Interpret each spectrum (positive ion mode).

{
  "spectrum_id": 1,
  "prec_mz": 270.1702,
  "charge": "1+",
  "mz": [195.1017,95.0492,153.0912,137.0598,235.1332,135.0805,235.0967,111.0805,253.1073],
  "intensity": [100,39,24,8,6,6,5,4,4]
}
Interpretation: Ion formula C14H24NO4+; adduct and structure open. RT 319 s.
Fragment ions: m/z 235.1332 C14H19O3+ loss of H2O + NH3 | m/z 195.1017 C11H15O3+ loss of C3H9NO | m/z 153.0912 C9H13O2+ | m/z 137.0598 C8H9O2+ | m/z 135.0805 C9H11O+ | m/z 111.0805 C7H11O+ | m/z 95.0492 C6H7O+

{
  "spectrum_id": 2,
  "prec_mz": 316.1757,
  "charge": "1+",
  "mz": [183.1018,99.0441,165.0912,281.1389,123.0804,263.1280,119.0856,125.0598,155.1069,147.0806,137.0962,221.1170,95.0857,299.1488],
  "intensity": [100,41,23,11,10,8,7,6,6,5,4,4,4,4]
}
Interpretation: Ion formula C15H26NO6+; adduct and structure open. RT 320 s.
Fragment ions: m/z 281.1389 C15H21O5+ loss of H2O + NH3 | m/z 263.1280 C15H19O4+ loss of 2 H2O + NH3 | m/z 183.1018 C10H15O3+ | m/z 165.0912 C10H13O2+ | m/z 155.1069 C9H15O2+ | m/z 147.0806 C10H11O+ | m/z 137.0962 C9H13O+ | m/z 125.0598 C7H9O2+ | m/z 123.0804 C8H11O+ | m/z 119.0856 C9H11+ | m/z 99.0441 C5H7O2+

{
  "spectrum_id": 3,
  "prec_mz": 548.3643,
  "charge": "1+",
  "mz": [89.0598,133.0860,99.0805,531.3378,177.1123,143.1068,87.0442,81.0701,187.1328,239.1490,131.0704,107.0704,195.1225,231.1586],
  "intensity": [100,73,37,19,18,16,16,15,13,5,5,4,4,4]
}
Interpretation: Ion C24H54NO12+, likely [M+NH4]+ of C24H50O12; structure open. Class: Organooxygen compounds. RT 320 s.
Fragment ions: m/z 531.3378 C24H51O12+ loss of NH3 | m/z 239.1490 C10H23O6+ | m/z 195.1225 C8H19O5+ | m/z 187.1328 C10H19O3+ | m/z 177.1123 C8H17O4+ | m/z 143.1068 C8H15O2+ | m/z 133.0860 C6H13O3+ | m/z 131.0704 C6H11O3+ | m/z 107.0704 C4H11O3+ | m/z 99.0805 C6H11O+ | m/z 89.0598 C4H9O2+ | m/z 87.0442 C4H7O2+ | m/z 81.0701 C6H9+

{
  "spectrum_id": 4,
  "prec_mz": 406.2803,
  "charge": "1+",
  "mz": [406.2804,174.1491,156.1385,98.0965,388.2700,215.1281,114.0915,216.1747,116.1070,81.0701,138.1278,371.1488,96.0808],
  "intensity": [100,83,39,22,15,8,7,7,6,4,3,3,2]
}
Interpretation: Ion C20H40NO7+, likely [M+H]+ of C20H39NO7; structure open. RT 321 s.
Fragment ions: m/z 406.2804 precursor | m/z 388.2700 C20H38NO6+ loss of H2O | m/z 216.1747 C15H22N+ | m/z 215.1281 C11H19O4+ | m/z 174.1491 C9H20NO2+ | m/z 156.1385 C9H18NO+ | m/z 116.1070 C6H14NO+ | m/z 114.0915 C6H12NO+ | m/z 98.0965 C6H12N+ | m/z 81.0701 C6H9+

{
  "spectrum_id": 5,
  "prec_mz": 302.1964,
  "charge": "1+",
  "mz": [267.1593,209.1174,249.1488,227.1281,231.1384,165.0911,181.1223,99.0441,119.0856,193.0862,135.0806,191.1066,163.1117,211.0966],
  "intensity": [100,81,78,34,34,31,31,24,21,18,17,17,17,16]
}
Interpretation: Ion formula C15H28NO5+; adduct and structure open. RT 322 s.
Fragment ions: m/z 267.1593 C15H23O4+ loss of H2O + NH3 | m/z 249.1488 C15H21O3+ loss of 2 H2O + NH3 | m/z 231.1384 C15H19O2+ loss of H9NO3 | m/z 227.1281 C12H19O4+ loss of C3H9NO | m/z 209.1174 C12H17O3+ loss of C3H11NO2 | m/z 191.1066 C12H15O2+ | m/z 181.1223 C11H17O2+ | m/z 165.0911 C10H13O2+ | m/z 163.1117 C11H15O+ | m/z 135.0806 C9H11O+ | m/z 119.0856 C9H11+ | m/z 99.0441 C5H7O2+

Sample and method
Source given for the study: environmental samples
Mass spectrometer: Q Exactive
Study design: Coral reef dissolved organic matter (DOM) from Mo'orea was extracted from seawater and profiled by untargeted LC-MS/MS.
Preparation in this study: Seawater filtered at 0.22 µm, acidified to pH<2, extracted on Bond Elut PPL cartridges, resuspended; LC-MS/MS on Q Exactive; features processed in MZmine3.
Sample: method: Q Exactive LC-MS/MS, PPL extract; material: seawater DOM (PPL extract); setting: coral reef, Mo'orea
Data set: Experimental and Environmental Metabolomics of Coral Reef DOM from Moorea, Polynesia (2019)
